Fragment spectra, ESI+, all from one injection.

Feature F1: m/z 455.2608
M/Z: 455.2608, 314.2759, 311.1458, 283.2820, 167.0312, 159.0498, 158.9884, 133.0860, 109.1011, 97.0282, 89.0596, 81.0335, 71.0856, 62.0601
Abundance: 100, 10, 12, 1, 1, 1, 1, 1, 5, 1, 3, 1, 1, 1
ann: C22H40NaO8+ (precursor), -, C14H24NaO6+, -, C6H8NaO4+, -, -, C6H13O3+, C8H13+, C5H5O2+, C4H9O2+, C5H5O+, C5H11+, -
Best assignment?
Ion C22H40NaO8+, likely [M+Na]+ of C22H40O8; structure open. This ion alone may not settle the call. RT = 10.7 min

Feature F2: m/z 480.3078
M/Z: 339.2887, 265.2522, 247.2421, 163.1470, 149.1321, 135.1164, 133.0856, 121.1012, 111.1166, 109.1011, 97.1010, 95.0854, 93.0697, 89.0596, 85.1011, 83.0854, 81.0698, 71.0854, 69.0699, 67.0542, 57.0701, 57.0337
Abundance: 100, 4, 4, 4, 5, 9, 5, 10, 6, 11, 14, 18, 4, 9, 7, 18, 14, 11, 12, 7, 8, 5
ann: C21H39O3+, C18H33O+, -, -, C11H17+, C10H15+, C6H13O3+, C9H13+, C8H15+, C8H13+, C7H13+, C7H11+, -, C4H9O2+, C6H13+, C6H11+, C6H9+, C5H11+, C5H9+, C5H7+, C4H9+, C3H5O+
Best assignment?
Level 3: LPE 18:1 | C23H46NO7P | [M+H]+. RT = 10.7 min

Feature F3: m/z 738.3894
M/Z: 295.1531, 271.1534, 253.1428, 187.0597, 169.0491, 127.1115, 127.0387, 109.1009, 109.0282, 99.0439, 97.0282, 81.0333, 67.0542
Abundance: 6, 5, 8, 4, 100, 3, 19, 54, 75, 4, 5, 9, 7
ann: C16H23O5+, C14H23O5+, C14H21O4+, -, C8H9O4+, -, C6H7O3+, C8H13+, C6H5O2+, -, C5H5O2+, C5H5O+, C5H7+
What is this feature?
Ion C34H60NO16+, likely [M+NH4]+ of C34H56O16; structure open. Class: Saccharolipids. RT = 10.7 min

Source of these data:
Species: Nicotiana benthamiana
Instrument: Q Exactive
Study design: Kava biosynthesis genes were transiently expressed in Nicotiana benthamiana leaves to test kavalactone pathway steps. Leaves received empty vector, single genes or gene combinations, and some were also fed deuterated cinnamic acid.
Genotype: transient expression of CYP719A26
Title: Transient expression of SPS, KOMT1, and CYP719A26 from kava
